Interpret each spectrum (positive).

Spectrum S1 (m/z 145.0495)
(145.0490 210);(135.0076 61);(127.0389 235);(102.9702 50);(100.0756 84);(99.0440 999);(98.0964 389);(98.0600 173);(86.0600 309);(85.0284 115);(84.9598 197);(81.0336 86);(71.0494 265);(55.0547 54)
Composition C6H9O4+; not identified further. Confidence 1.00. It comes off at 143 s.
Annotated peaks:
  145.0490 = precursor
  127.0389 = C6H7O3+ (H2O lost)
  99.0440 = C5H7O2+ (CH2O2 lost)
  85.0284 = C4H5O2+ (C2H4O2 lost)
  81.0336 = C5H5O+ (CH2O2 + H2O lost)
  71.0494 = C4H7O+ (C2H2O3 lost)
  55.0547 = C4H7+ (C2H2O4 lost)

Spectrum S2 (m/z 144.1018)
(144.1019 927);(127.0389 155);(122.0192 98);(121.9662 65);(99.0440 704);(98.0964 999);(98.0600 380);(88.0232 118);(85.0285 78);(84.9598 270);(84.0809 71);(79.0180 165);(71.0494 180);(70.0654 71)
Composition C7H14NO2+; not identified further. Confidence 1.00. It comes off at 243 s.
Annotated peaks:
  144.1019 = precursor
  99.0440 = C5H7O2+ (C2H7N lost)
  98.0964 = C6H12N+ (CH2O2 lost)
  98.0600 = C5H8NO+ (C2H6O lost)
  85.0285 = C4H5O2+ (C3H9N lost)
  84.0809 = C5H10N+ (C2H4O2 lost)
  79.0180 = C5H3O+ (C2H11NO lost)
  71.0494 = C4H7O+ (C3H7NO lost)
  70.0654 = C4H8N+ (C3H6O2 lost)

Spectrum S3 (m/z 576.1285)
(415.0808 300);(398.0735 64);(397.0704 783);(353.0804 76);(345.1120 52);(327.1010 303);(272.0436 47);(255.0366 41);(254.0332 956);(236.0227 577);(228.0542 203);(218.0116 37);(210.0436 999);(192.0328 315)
Not annotated. It comes off at 77 s.

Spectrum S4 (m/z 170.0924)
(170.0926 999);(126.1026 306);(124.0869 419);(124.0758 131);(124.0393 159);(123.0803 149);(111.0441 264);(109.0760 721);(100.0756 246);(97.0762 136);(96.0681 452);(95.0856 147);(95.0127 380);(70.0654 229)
Likely formula C7H11N3O2 ([M+H]+, ion C7H12N3O2+). Confidence 0.97. It comes off at 115 s.
Annotated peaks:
  170.0926 = precursor
  126.1026 = C6H12N3+ (CO2 lost)
  124.0869 = C6H10N3+ (CH2O2 lost)
  124.0393 = C6H6NO2+ (CH6N2 lost)
  111.0441 = C6H7O2+ (CH5N3 lost)
  109.0760 = C6H9N2+ (CH3NO2 lost)
  100.0756 = C5H10NO+ (C2H2N2O lost)
  97.0762 = C5H9N2+ (C2H3NO2 lost)
  95.0127 = C5H3O2+ (C2H9N3 lost)
  70.0654 = C4H8N+
Ranked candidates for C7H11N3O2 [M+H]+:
  0.43 3-methylhistidine, Cn1cncc1CC(N)C(=O)O
  0.11 1-Methyl-L-histidine, Cn1cnc(CC(N)C(=O)O)c1
  0.46 something else

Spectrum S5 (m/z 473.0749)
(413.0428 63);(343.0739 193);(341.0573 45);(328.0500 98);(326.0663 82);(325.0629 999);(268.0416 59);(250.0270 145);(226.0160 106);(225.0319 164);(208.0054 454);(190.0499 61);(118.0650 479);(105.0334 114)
No confident match or formula. It comes off at 78 s.

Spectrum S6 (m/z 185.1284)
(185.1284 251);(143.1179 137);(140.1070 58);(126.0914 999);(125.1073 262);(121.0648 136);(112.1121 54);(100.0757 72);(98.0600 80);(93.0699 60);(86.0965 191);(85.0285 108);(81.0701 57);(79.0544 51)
Composition C9H17N2O2+; not identified further. Confidence 1.00. It comes off at 100 s.
Annotated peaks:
  185.1284 = precursor
  143.1179 = C7H15N2O+ (C2H2O lost)
  140.1070 = C8H14NO+ (CH3NO lost)
  126.0914 = C7H12NO+ (C2H5NO lost)
  125.1073 = C7H13N2+ (C2H4O2 lost)
  121.0648 = C8H9O+ (CH8N2O lost)
  112.1121 = C7H14N+ (C2H3NO2 lost)
  100.0757 = C5H10NO+ (C4H7NO lost)
  98.0600 = C5H8NO+ (C4H9NO lost)
  93.0699 = C7H9+ (C2H8N2O2 lost)
  86.0965 = C5H12N+ (C4H5NO2 lost)
  85.0285 = C4H5O2+
  81.0701 = C6H9+
  79.0544 = C6H7+

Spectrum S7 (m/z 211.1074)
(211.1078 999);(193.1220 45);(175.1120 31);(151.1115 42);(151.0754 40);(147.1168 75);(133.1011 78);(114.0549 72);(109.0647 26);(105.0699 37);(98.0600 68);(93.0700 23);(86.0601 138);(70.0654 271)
Likely formula C10H14N2O3 ([M+H]+, ion C10H15N2O3+). Likely class: Carboxylic acids and derivatives. Confidence 0.97. It comes off at 162 s.
Annotated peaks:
  211.1078 = precursor
  151.0754 = C9H11O2+ (CH4N2O lost)
  114.0549 = C5H8NO2+ (C5H7NO lost)
  109.0647 = C7H9O+
  105.0699 = C8H9+
  98.0600 = C5H8NO+
  93.0700 = C7H9+
  86.0601 = C4H8NO+
  70.0654 = C4H8N+
Ranked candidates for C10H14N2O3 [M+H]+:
  0.43 Cyclic-Pro-hyp, O=C1C2CC(O)CN2C(=O)C2CCCN12
  0.57 something else

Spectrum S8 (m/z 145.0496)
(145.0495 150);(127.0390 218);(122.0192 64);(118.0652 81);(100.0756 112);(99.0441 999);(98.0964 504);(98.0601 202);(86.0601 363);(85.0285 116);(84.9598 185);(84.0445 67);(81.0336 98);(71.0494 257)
Composition C6H9O4+; not identified further. Confidence 1.00. It comes off at 190 s.
Annotated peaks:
  145.0495 = precursor
  127.0390 = C6H7O3+ (H2O lost)
  99.0441 = C5H7O2+ (CH2O2 lost)
  85.0285 = C4H5O2+ (C2H4O2 lost)
  81.0336 = C5H5O+ (CH2O2 + H2O lost)
  71.0494 = C4H7O+ (C2H2O3 lost)

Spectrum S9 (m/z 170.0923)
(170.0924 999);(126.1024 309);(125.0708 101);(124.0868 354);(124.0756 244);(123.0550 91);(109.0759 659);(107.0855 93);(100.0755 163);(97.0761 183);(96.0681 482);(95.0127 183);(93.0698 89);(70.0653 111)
Likely formula C7H11N3O2 ([M+H]+, ion C7H12N3O2+). Confidence 0.96. It comes off at 76 s.
Annotated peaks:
  170.0924 = precursor
  126.1024 = C6H12N3+ (CO2 lost)
  125.0708 = C6H9N2O+ (CH3NO lost)
  124.0868 = C6H10N3+ (CH2O2 lost)
  123.0550 = C6H7N2O+ (CH5NO lost)
  109.0759 = C6H9N2+ (CH3NO2 lost)
  100.0755 = C5H10NO+ (C2H2N2O lost)
  97.0761 = C5H9N2+ (C2H3NO2 lost)
  95.0127 = C5H3O2+ (C2H9N3 lost)
  70.0653 = C4H8N+
Ranked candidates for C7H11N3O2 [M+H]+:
  0.43 3-methylhistidine, Cn1cncc1CC(N)C(=O)O
  0.11 1-Methyl-L-histidine, Cn1cnc(CC(N)C(=O)O)c1
  0.46 something else

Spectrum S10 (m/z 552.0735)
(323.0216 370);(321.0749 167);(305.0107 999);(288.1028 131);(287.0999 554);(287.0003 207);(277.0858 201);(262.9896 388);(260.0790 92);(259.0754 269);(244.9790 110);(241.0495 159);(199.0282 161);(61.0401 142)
Unassigned. It comes off at 107 s.

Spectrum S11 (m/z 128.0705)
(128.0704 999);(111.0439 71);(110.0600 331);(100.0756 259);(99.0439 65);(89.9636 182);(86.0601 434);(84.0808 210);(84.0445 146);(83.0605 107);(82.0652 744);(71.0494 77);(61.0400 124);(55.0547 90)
Composition C6H10NO2+; not identified further. Confidence 1.00. It comes off at 307 s.
Annotated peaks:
  128.0704 = precursor
  111.0439 = C6H7O2+ (NH3 lost)
  110.0600 = C6H8NO+ (H2O lost)
  100.0756 = C5H10NO+ (CO lost)
  99.0439 = C5H7O2+ (CH3N lost)
  86.0601 = C4H8NO+ (C2H2O lost)
  84.0808 = C5H10N+ (CO2 lost)
  84.0445 = C4H6NO+ (C2H4O lost)
  82.0652 = C5H8N+ (CH2O2 lost)
  71.0494 = C4H7O+ (C2H3NO lost)
  55.0547 = C4H7+ (C2H3NO2 lost)

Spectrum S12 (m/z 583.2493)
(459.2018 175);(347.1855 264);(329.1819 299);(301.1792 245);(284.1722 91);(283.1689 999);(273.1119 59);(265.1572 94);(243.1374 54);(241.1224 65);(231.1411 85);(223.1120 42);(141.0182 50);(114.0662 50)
Unknown. It comes off at 245 s.

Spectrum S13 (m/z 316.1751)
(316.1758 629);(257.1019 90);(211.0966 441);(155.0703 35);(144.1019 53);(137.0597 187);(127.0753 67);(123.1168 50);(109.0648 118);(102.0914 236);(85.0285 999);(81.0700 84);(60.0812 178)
Lipid: CAR 8:2;O2 (C15H25NO6, [M+H]+). It comes off at 124 s.
Annotated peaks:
  316.1758 = precursor
  257.1019 = C12H17O6+ (C3H9N lost)
  211.0966 = C11H15O4+
  144.1019 = C7H14NO2+
  137.0597 = C8H9O2+
  127.0753 = C7H11O2+
  123.1168 = C9H15+
  109.0648 = C7H9O+
  102.0914 = C5H12NO+
  85.0285 = C4H5O2+
  81.0700 = C6H9+
  60.0812 = C3H10N+

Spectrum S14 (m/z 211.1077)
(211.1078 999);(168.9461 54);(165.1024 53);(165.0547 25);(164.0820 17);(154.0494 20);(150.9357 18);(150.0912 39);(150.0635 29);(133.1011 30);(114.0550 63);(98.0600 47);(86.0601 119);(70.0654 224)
Likely formula C10H14N2O3 ([M+H]+, ion C10H15N2O3+). Likely class: Carboxylic acids and derivatives. Confidence 0.89. It comes off at 126 s.
Annotated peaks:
  211.1078 = precursor
  165.1024 = C9H13N2O+ (CH2O2 lost)
  165.0547 = C9H9O3+ (CH6N2 lost)
  154.0494 = C7H8NO3+ (C3H7N lost)
  150.0912 = C9H12NO+ (CH3NO2 lost)
  114.0550 = C5H8NO2+ (C5H7NO lost)
  98.0600 = C5H8NO+
  86.0601 = C4H8NO+
  70.0654 = C4H8N+
Ranked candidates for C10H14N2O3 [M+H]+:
  0.26 Cyclic-Pro-hyp, O=C1C2CC(O)CN2C(=O)C2CCCN12
  0.04 Pelopurin A, O=C1C2CCCN2C(=O)C2(O)CCCN12
  0.03 C=CCC1C(=O)N2CCCC2C(=O)N1O
  0.67 something else

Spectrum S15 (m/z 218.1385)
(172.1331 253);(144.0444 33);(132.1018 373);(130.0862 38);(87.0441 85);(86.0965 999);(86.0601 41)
Composition C10H20NO4+; not identified further. Likely class: Carboxylic acids and derivatives. Confidence 1.00. It comes off at 136 s.
Annotated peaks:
  172.1331 = C9H18NO2+ (CH2O2 lost)
  132.1018 = C6H14NO2+ (C4H6O2 lost)
  87.0441 = C4H7O2+
  86.0965 = C5H12N+
  86.0601 = C4H8NO+

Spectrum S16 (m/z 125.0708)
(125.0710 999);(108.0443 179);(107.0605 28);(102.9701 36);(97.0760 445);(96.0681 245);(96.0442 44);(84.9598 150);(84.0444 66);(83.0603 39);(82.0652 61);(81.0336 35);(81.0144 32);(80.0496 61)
Likely formula C6H8N2O ([M+H]+, ion C6H9N2O+). Confidence 0.81. It comes off at 248 s.
Annotated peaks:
  125.0710 = precursor
  108.0443 = C6H6NO+ (NH3 lost)
  107.0605 = C6H7N2+ (H2O lost)
  97.0760 = C5H9N2+ (CO lost)
  96.0442 = C5H6NO+ (CH3N lost)
  84.0444 = C4H6NO+ (C2H3N lost)
  83.0603 = C4H7N2+ (C2H2O lost)
  82.0652 = C5H8N+ (HNCO lost)
  81.0336 = C5H5O+ (CH4N2 lost)
  80.0496 = C5H6N+ (CH3NO lost)

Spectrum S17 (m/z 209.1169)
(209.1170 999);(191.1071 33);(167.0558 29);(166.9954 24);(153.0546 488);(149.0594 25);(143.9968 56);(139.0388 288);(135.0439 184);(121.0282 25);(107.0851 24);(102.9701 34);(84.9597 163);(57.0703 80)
Composition C12H17O3+; not identified further. Confidence 1.00. It comes off at 311 s.
Annotated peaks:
  209.1170 = precursor
  191.1071 = C12H15O2+ (H2O lost)
  153.0546 = C8H9O3+ (C4H8 lost)
  149.0594 = C9H9O2+ (C3H8O lost)
  139.0388 = C7H7O3+ (C5H10 lost)
  135.0439 = C8H7O2+ (C4H10O lost)
  121.0282 = C7H5O2+ (C5H12O lost)
  107.0851 = C8H11+
  57.0703 = C4H9+
Ranked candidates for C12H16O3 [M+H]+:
  0.10 1-(2,4-dihydroxyphenyl)-3-methylpentan-1-one, CCC(C)CC(=O)c1ccc(O)cc1O
  0.03 1-(2,4-dihydroxyphenyl)-3,3-dimethylbutan-1-one, CC(C)(C)CC(=O)c1ccc(O)cc1O
  0.87 something else

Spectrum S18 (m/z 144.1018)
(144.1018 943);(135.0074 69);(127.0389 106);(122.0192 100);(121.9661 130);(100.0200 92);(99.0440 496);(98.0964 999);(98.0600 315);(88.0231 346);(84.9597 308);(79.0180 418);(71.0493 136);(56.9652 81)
Composition C7H14NO2+; not identified further. Confidence 1.00. It comes off at 305 s.
Annotated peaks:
  144.1018 = precursor
  99.0440 = C5H7O2+ (C2H7N lost)
  98.0964 = C6H12N+ (CH2O2 lost)
  98.0600 = C5H8NO+ (C2H6O lost)
  79.0180 = C5H3O+ (C2H11NO lost)
  71.0493 = C4H7O+ (C3H7NO lost)

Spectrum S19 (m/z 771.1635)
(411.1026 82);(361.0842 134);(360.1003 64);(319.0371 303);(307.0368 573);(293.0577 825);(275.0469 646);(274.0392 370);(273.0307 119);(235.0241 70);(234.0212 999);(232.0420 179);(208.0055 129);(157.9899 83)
Unknown. It comes off at 93 s.

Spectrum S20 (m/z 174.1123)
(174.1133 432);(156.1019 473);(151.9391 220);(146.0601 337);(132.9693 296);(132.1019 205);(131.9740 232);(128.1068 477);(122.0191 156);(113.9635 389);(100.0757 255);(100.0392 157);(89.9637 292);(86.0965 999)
Likely formula C8H15NO3 ([M+H]+, ion C8H16NO3+). Confidence 0.95. It comes off at 305 s.
Annotated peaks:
  174.1133 = precursor
  156.1019 = C8H14NO2+ (H2O lost)
  132.1019 = C6H14NO2+ (C2H2O lost)
  128.1068 = C7H14NO+ (CH2O2 lost)
  100.0757 = C5H10NO+ (C3H6O2 lost)
  100.0392 = C4H6NO2+ (C4H10O lost)
  86.0965 = C5H12N+ (C3H4O3 lost)
Ranked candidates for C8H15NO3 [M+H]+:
  0.12 N-acetyl-l-leucine, CC(=O)NC(CC(C)C)C(=O)O
  0.04 N-Acetyl-allo-isoleucine, CCC(C)C(NC(C)=O)C(=O)O
  0.04 N-acetyl-d-norleucine, CCCCC(NC(C)=O)C(=O)O
  0.80 something else

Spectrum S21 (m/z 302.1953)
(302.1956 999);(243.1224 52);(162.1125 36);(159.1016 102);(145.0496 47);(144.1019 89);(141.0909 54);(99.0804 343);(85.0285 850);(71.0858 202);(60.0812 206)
Fragments are those of a acylcarnitine. Mass fits CAR 8:1;O, C15H27NO5, as [M+H]+. It comes off at 179 s.
Annotated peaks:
  302.1956 = precursor
  243.1224 = C12H19O5+ (C3H9N lost)
  162.1125 = C7H16NO3+
  159.1016 = C8H15O3+
  145.0496 = C6H9O4+
  144.1019 = C7H14NO2+
  141.0909 = C8H13O2+
  99.0804 = C6H11O+
  85.0285 = C4H5O2+
  71.0858 = C5H11+
  60.0812 = C3H10N+

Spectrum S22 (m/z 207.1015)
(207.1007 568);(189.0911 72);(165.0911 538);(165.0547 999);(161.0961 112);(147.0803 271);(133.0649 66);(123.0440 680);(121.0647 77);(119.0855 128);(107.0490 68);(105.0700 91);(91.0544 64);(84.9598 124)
Likely formula C12H14O3 ([M+H]+, ion C12H15O3+). Confidence 0.89. It comes off at 235 s.
Annotated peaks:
  207.1007 = precursor
  189.0911 = C12H13O2+ (H2O lost)
  165.0911 = C10H13O2+ (C2H2O lost)
  165.0547 = C9H9O3+ (C3H6 lost)
  161.0961 = C11H13O+ (CH2O2 lost)
  147.0803 = C10H11O+ (C2H4O2 lost)
  133.0649 = C9H9O+ (C3H6O2 lost)
  123.0440 = C7H7O2+ (C5H8O lost)
  121.0647 = C8H9O+ (C4H6O2 lost)
  119.0855 = C9H11+ (C3H4O3 lost)
  107.0490 = C7H7O+
  105.0700 = C8H9+
  91.0544 = C7H7+

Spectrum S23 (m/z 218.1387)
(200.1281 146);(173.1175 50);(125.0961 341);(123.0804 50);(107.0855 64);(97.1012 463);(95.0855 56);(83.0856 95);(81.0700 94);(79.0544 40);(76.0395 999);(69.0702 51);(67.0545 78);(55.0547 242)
Composition C10H20NO4+; not identified further. Likely class: Carboxylic acids and derivatives. Confidence 1.00. It comes off at 175 s.
Annotated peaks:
  200.1281 = C10H18NO3+ (H2O lost)
  173.1175 = C9H17O3+ (CH3NO lost)
  125.0961 = C8H13O+ (C2H7NO3 lost)
  123.0804 = C8H11O+ (C2H9NO3 lost)
  107.0855 = C8H11+
  97.1012 = C7H13+
  95.0855 = C7H11+
  83.0856 = C6H11+
  81.0700 = C6H9+
  79.0544 = C6H7+
  76.0395 = C2H6NO2+
  69.0702 = C5H9+
  67.0545 = C5H7+
  55.0547 = C4H7+

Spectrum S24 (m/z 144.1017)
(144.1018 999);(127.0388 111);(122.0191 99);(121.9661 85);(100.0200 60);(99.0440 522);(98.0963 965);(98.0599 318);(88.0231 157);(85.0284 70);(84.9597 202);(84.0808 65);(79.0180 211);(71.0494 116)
Composition C7H14NO2+; not identified further. Confidence 0.95. It comes off at 275 s.
Annotated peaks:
  144.1018 = precursor
  99.0440 = C5H7O2+ (C2H7N lost)
  98.0963 = C6H12N+ (CH2O2 lost)
  98.0599 = C5H8NO+ (C2H6O lost)
  85.0284 = C4H5O2+ (C3H9N lost)
  84.0808 = C5H10N+ (C2H4O2 lost)
  79.0180 = C5H3O+ (C2H11NO lost)
  71.0494 = C4H7O+ (C3H7NO lost)

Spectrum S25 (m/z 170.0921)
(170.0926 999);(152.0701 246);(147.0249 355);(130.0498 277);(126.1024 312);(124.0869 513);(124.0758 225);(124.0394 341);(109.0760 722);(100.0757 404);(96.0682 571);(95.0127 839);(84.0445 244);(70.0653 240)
Likely formula C7H11N3O2 ([M+H]+, ion C7H12N3O2+). Likely class: Carboxylic acids and derivatives. Confidence 0.97. It comes off at 341 s.
Annotated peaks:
  170.0926 = precursor
  126.1024 = C6H12N3+ (CO2 lost)
  124.0869 = C6H10N3+ (CH2O2 lost)
  124.0394 = C6H6NO2+ (CH6N2 lost)
  109.0760 = C6H9N2+ (CH3NO2 lost)
  100.0757 = C5H10NO+ (C2H2N2O lost)
  95.0127 = C5H3O2+ (C2H9N3 lost)
  84.0445 = C4H6NO+ (C3H6N2O lost)
  70.0653 = C4H8N+
Ranked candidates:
  0.08 3-methylhistidine, C[n+]1c[nH]cc1CC(N)C(=O)O as [M+H]+
  0.08 1-Methyl-L-histidine, Cn1cnc(CC(N)C(=O)O)c1 as [M+H]+
  0.84 something else

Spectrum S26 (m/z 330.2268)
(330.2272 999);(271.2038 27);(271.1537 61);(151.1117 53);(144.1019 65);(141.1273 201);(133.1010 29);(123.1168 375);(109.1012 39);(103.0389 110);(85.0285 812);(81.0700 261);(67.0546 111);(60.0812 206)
Fragments are those of a acylcarnitine. Mass fits CAR 10:1;O, C17H31NO5, as [M+H]+. It comes off at 222 s.
Annotated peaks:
  330.2272 = precursor
  271.1537 = C14H23O5+ (C3H9N lost)
  151.1117 = C10H15O+
  144.1019 = C7H14NO2+
  141.1273 = C9H17O+
  123.1168 = C9H15+
  109.1012 = C8H13+
  103.0389 = C4H7O3+
  85.0285 = C4H5O2+
  81.0700 = C6H9+
  67.0546 = C5H7+
  60.0812 = C3H10N+

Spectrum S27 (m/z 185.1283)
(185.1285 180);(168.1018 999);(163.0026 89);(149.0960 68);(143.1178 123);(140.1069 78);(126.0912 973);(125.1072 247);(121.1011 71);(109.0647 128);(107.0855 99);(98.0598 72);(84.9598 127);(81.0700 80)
Composition C9H17N2O2+; not identified further. Confidence 0.98. It comes off at 131 s.
Annotated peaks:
  185.1285 = precursor
  168.1018 = C9H14NO2+ (NH3 lost)
  143.1178 = C7H15N2O+ (C2H2O lost)
  140.1069 = C8H14NO+ (CH3NO lost)
  126.0912 = C7H12NO+ (C2H5NO lost)
  125.1072 = C7H13N2+ (C2H4O2 lost)
  109.0647 = C7H9O+ (C2H8N2O lost)
  107.0855 = C8H11+ (CH6N2O2 lost)
  98.0598 = C5H8NO+ (C4H9NO lost)
  81.0700 = C6H9+

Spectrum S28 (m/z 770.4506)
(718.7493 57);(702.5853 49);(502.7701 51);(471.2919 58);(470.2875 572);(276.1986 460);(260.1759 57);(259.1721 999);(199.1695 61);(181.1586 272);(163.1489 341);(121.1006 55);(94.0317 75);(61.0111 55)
Unknown. It comes off at 287 s.

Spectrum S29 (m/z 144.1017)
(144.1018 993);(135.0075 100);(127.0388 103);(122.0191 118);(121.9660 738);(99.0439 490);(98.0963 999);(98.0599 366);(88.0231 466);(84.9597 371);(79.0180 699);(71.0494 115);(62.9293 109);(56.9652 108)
Composition C7H14NO2+; not identified further. Confidence 0.95. It comes off at 336 s.
Annotated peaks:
  144.1018 = precursor
  99.0439 = C5H7O2+ (C2H7N lost)
  98.0963 = C6H12N+ (CH2O2 lost)
  98.0599 = C5H8NO+ (C2H6O lost)
  79.0180 = C5H3O+ (C2H11NO lost)
  71.0494 = C4H7O+ (C3H7NO lost)

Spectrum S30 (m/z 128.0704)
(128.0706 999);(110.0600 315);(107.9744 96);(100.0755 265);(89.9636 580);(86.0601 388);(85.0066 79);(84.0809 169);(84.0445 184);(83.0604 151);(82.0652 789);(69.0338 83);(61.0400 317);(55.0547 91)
Composition C6H10NO2+; not identified further. Confidence 1.00. It comes off at 341 s.
Annotated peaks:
  128.0706 = precursor
  110.0600 = C6H8NO+ (H2O lost)
  100.0755 = C5H10NO+ (CO lost)
  86.0601 = C4H8NO+ (C2H2O lost)
  84.0809 = C5H10N+ (CO2 lost)
  84.0445 = C4H6NO+ (C2H4O lost)
  82.0652 = C5H8N+ (CH2O2 lost)
  69.0338 = C4H5O+ (C2H5NO lost)
  55.0547 = C4H7+ (C2H3NO2 lost)

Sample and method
Species: Homo sapiens
Acquired on: Q Exactive
Study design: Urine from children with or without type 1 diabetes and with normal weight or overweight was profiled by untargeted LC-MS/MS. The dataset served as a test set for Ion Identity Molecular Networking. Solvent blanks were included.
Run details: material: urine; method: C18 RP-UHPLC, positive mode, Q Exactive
Title: IIN - Seed Urine Data
Accession: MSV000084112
